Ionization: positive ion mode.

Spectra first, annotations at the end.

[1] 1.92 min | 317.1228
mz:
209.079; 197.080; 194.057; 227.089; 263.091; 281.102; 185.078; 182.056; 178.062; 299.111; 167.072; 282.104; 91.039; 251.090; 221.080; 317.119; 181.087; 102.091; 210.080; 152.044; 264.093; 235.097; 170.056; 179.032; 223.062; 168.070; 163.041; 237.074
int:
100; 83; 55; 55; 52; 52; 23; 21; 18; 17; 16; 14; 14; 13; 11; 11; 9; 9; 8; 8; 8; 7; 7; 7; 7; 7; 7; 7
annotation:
C11H13O4+ (C3H8O4 lost); C10H13O4+ (C4H8O4 lost); C10H10O4+•; -; C14H15O5+ (3 H2O lost); C14H17O6+ (2 H2O lost); -; -; C10H10O3+•; C14H19O7+ (H2O lost); -; -; C3H7O3+; -; C12H13O4+ (C2H8O4 lost); precursor; -; -; -; -; -; C13H15O4+ (CH6O4 lost); -; -; -; -; -; C12H13O5+ (C2H8O3 lost)
[2] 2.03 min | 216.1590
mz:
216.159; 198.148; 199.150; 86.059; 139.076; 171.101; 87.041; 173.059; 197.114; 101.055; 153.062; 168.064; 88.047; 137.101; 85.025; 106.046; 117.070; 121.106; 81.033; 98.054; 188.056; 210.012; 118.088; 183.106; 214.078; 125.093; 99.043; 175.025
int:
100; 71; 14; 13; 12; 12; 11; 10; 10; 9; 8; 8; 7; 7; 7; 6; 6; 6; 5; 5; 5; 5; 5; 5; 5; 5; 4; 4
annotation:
precursor; C11H20NO2+ (H2O lost); -; C4H8NO+ (C7H14O2 lost); C8H11O2+ (C3H11NO lost); C9H15O3+ (C2H7N lost); -; -; -; -; -; -; -; -; -; -; C9H9+ (C2H13NO3 lost); -; C5H5O+ (C6H17NO2 lost); -; -; -; -; -; -; -; C5H7O2+ (C6H15NO lost); -
[3] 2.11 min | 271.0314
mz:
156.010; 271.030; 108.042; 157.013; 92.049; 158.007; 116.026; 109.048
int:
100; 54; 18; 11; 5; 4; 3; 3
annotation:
C6H6NO2S+ (C3H5N3S lost); precursor; C4H4N4+•; -; C6H6N+ (C3H5N3O2S2 lost); -; -; -
[4] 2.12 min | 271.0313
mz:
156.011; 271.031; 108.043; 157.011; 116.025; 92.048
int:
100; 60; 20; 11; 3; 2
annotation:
C6H6NO2S+ (C3H5N3S lost); precursor; C4H4N4+•; -; -; -
[5] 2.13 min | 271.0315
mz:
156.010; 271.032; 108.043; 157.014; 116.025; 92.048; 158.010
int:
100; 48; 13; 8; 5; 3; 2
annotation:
C6H6NO2S+ (C3H5N3S lost); precursor; C4H4N4+•; -; -; -; C6H8NS2+ (C3H3N3O2 lost)
[6] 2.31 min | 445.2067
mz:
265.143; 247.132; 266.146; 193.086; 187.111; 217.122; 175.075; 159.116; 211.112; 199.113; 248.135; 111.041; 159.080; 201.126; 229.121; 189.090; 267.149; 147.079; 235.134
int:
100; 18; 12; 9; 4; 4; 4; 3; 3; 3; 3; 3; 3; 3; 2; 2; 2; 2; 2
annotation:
C15H21O4+ (C6H12O6 lost); C15H19O3+ (C6H14O7 lost); -; C11H13O3+; C13H15O+; C14H17O2+; C11H11O2+; C12H15+; C15H15O+; -; -; -; C11H11O+; C14H17O+; C15H17O2+; C12H13O2+; -; -; -
[7] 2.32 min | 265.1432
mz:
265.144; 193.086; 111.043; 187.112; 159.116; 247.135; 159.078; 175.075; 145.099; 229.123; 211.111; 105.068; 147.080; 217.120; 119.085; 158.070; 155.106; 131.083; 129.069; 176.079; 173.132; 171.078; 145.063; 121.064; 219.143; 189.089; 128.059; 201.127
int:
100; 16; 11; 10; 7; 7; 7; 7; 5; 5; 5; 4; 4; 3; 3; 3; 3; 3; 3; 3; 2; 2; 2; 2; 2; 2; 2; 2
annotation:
precursor; C11H13O3+ (C4H8O lost); C6H7O2+ (C9H14O2 lost); C13H15O+ (C2H6O3 lost); C12H15+ (C3H6O4 lost); -; -; C11H11O2+ (C4H10O2 lost); -; C15H17O2+ (2 H2O lost); C15H15O+ (3 H2O lost); -; C10H11O+ (C5H10O3 lost); -; C9H11+ (C6H10O4 lost); -; C9H15O2+ (C6H6O2 lost); -; C10H9+ (C5H12O4 lost); -; C13H17+ (C2H4O4 lost); -; -; -; -; -; -; C14H17O+ (CH2O2 + H2O lost)
[8] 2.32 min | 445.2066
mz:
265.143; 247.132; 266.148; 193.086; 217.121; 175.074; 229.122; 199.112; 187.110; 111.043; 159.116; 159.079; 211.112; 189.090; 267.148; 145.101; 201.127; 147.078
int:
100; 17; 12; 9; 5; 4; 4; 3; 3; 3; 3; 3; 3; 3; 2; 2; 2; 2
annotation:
C15H21O4+ (C6H12O6 lost); C15H19O3+ (C6H14O7 lost); -; C11H13O3+; C14H17O2+; C11H11O2+; C15H17O2+; C14H15O+; -; -; C12H15+; C11H11O+; C15H15O+; C12H13O2+; -; C11H13+; C14H17O+; -
[9] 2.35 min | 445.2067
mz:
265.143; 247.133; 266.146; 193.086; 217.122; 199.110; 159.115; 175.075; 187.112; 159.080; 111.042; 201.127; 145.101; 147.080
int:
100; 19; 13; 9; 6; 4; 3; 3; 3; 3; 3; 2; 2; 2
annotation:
C15H21O4+ (C6H12O6 lost); C15H19O3+ (C6H14O7 lost); -; C11H13O3+; C14H17O2+; -; -; -; -; -; -; -; -; -
[10] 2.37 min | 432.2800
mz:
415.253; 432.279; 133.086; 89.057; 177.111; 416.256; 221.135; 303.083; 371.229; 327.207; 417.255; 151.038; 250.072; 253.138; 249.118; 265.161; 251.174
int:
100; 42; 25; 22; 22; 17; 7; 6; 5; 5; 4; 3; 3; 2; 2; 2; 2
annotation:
C18H39O10+ (NH3 lost); precursor; C6H13O3+; -; C8H17O4+; -; -; -; -; -; -; -; -; -; -; -; -
[11] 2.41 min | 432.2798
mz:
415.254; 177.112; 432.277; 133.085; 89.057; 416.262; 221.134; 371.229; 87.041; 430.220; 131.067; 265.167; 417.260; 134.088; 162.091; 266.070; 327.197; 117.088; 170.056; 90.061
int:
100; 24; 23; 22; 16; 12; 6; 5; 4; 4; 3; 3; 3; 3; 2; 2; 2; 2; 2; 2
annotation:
C18H39O10+ (NH3 lost); C8H17O4+; precursor; C6H13O3+; -; -; -; C16H35O9+ (C2H7NO lost); -; -; -; -; -; -; -; -; -; -; -; -
[12] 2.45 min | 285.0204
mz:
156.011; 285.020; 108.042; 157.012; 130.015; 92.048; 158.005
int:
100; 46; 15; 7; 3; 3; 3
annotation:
C6H6NO2S+ (C4H4ClN3 lost); precursor; C4H4N4+•; -; -; -; -

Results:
1 (317.1228): Ion formula C14H21O8+; adduct and structure open. May be an in-source fragment.
2 (216.1590): Ion formula C11H22NO3+; adduct and structure open.
3 (271.0314): [M+H]+, C9H10N4O2S2, Cc1nnc(NS(=O)(=O)c2ccc(N)cc2)s1, sulfamethizole [level 2]. (Benzene and substituted derivatives)
4 (271.0313): C9H10N4O2S2, seen as [M+H]+. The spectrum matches sulfamethizole, Cc1nnc(NS(=O)(=O)c2ccc(N)cc2)s1 (MSI level 2). Belongs to Benzenoids > Benzene and substituted derivatives.
5 (271.0315): [M+H]+, C9H10N4O2S2, Cc1nnc(NS(=O)(=O)c2ccc(N)cc2)s1, sulfamethizole [level 2]. Class: Benzene and substituted derivatives.
6 (445.2067): Level 2: C21H32O10 | [M+H]+ | C1(O)C(OC2CC3(C)COC(C)(C2)C3(O)C=CC(C)=CC(=O)O)OC(CO)C(O)C1O Isomers are not excluded. Class: Lipids and lipid-like molecules / Prenol lipids.
7 (265.1432): Ion formula C15H21O4+; adduct and structure open.
8 (445.2066): [M+H]+ of C21H32O10; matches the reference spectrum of CC(C=CC1(O)C2(C)COC1(C)CC(OC1OC(CO)C(O)C(O)C1O)C2)=CC(=O)O. Regioisomers cannot be ruled out by MS2. Belongs to Lipids and lipid-like molecules / Prenol lipids.
9 (445.2067): C21H32O10, [M+H]+, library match (level 2). SMILES CC(C=CC1(O)C2(C)COC1(C)CC(OC1OC(CO)C(O)C(O)C1O)C2)=CC(=O)O Isomers are not excluded. Belongs to Lipids and lipid-like molecules > Prenol lipids.
10 (432.2800): Ion formula C18H42NO10+; adduct and structure open. This ion alone may not settle the call.
11 (432.2798): Ion formula C18H42NO10+; adduct and structure open. This ion alone may not settle the call.
12 (285.0204): [M+H]+ of C10H9ClN4O2S: Sulfachloropyridazine, Nc1ccc(S(=O)(=O)Nc2ccc(Cl)nn2)cc1. Class: Benzene and substituted derivatives.
Candidates for C10H9ClN4O2S [M+H]+, with the chance of each: 91% Sulfachloropyridazine, Nc1ccc(S(=O)(=O)Nc2ccc(Cl)nn2)cc1; 4% Sulfaclozine, Nc1ccc(S(=O)(=O)Nc2cncc(Cl)n2)cc1; 5% other
